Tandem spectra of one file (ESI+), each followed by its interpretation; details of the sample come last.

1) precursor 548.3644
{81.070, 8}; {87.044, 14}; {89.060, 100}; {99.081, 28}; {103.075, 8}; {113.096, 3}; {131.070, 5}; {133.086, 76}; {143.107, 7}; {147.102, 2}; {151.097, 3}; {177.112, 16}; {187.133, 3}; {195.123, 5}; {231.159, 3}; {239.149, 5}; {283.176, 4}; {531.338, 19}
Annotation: Likely formula C24H50O12 ([M+NH4]+, ion C24H54NO12+). Retention time: 5.0 min.
Assigned peaks: 81.070 = C6H9+; 87.044 = C4H7O2+; 89.060 = C4H9O2+; 99.081 = C6H11O+; 103.075 = C5H11O2+; 131.070 = C6H11O3+; 143.107 = C8H15O2+; 177.112 = C8H17O4+; 195.123 = C8H19O5+; 239.149 = C10H23O6+; 531.338 = C24H51O12+ (loss of NH3)

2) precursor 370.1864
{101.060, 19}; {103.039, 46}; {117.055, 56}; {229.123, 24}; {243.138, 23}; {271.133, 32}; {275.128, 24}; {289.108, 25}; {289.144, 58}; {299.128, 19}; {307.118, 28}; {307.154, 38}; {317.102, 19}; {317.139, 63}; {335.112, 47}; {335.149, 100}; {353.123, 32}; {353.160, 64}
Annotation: Likely formula C18H24O7 ([M+NH4]+, ion C18H28NO7+). Retention time: 5.1 min.
Assigned peaks: 101.060 = C5H9O2+; 103.039 = C4H7O3+; 117.055 = C5H9O3+; 229.123 = C15H17O2+ (loss of C3H11NO5); 243.138 = C16H19O2+ (loss of C2H9NO5); 271.133 = C17H19O3+ (loss of CH9NO4); 275.128 = C16H19O4+ (loss of C2H9NO3); 289.108 = C16H17O5+ (loss of C2H11NO2); 289.144 = C17H21O4+ (loss of CH7NO3); 299.128 = C18H19O4+ (loss of H9NO3); 307.118 = C16H19O6+ (loss of C2H9NO); 307.154 = C17H23O5+ (loss of CH5NO2); 317.139 = C18H21O5+ (loss of 2 H2O + NH3); 335.149 = C18H23O6+ (loss of H2O + NH3); 353.160 = C18H25O7+ (loss of NH3)

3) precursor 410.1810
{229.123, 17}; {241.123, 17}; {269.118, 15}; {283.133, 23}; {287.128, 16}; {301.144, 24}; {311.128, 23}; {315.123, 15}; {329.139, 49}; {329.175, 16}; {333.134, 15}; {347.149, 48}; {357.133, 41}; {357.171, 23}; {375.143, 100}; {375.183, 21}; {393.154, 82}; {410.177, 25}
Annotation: Composition C20H28NO8+; not identified further. Retention time: 5.1 min.
Assigned peaks: 229.123 = C15H17O2+ (loss of C5H11NO6); 241.123 = C16H17O2+ (loss of C4H11NO6); 269.118 = C17H17O3+ (loss of C3H11NO5); 283.133 = C18H19O3+ (loss of C2H9NO5); 287.128 = C17H19O4+ (loss of C3H9NO4); 301.144 = C18H21O4+ (loss of C2H7NO4); 311.128 = C19H19O4+ (loss of CH9NO4); 315.123 = C18H19O5+ (loss of C2H9NO3); 329.139 = C19H21O5+ (loss of CH7NO3); 333.134 = C18H21O6+ (loss of C2H7NO2); 347.149 = C19H23O6+ (loss of CH5NO2); 357.133 = C20H21O6+ (loss of 2 H2O + NH3); 375.143 = C20H23O7+ (loss of H2O + NH3); 393.154 = C20H25O8+ (loss of NH3); 410.177 = C20H28NO8+ precursor

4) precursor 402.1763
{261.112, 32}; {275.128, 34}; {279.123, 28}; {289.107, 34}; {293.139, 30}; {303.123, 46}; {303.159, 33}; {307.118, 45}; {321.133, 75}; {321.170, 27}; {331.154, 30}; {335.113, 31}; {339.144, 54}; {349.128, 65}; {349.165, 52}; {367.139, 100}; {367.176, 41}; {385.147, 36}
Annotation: Likely formula C18H24O9 ([M+NH4]+, ion C18H28NO9+). Retention time: 5.1 min.
Assigned peaks: 261.112 = C15H17O4+ (loss of C3H11NO5); 275.128 = C16H19O4+ (loss of C2H9NO5); 279.123 = C15H19O5+ (loss of C3H9NO4); 289.107 = C16H17O5+ (loss of C2H11NO4); 293.139 = C16H21O5+ (loss of C2H7NO4); 303.123 = C17H19O5+ (loss of CH9NO4); 307.118 = C16H19O6+ (loss of C2H9NO3); 321.133 = C17H21O6+ (loss of CH7NO3); 335.113 = C17H19O7+ (loss of CH9NO2); 339.144 = C17H23O7+ (loss of CH5NO2); 349.128 = C18H21O7+ (loss of 2 H2O + NH3); 367.139 = C18H23O8+ (loss of H2O + NH3)

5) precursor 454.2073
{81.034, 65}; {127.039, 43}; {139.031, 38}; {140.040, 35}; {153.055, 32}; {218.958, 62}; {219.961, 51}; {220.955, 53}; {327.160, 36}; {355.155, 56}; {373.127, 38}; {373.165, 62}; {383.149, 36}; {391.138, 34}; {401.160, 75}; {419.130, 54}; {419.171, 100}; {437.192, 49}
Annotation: Likely formula C22H28O9 ([M+NH4]+, ion C22H32NO9+). Retention time: 5.1 min.
Assigned peaks: 81.034 = C5H5O+; 127.039 = C6H7O3+; 153.055 = C8H9O3+; 327.160 = C20H23O4+ (loss of C2H9NO5); 355.155 = C21H23O5+ (loss of CH9NO4); 373.165 = C21H25O6+ (loss of CH7NO3); 383.149 = C22H23O6+ (loss of H9NO3); 391.138 = C20H23O8+ (loss of C2H9NO); 401.160 = C22H25O7+ (loss of 2 H2O + NH3); 419.171 = C22H27O8+ (loss of H2O + NH3)

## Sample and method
Source given for the study: Ocean Environmental Samples
Instrument: Q Exactive
Sample metadata: method: Q Exactive
Title: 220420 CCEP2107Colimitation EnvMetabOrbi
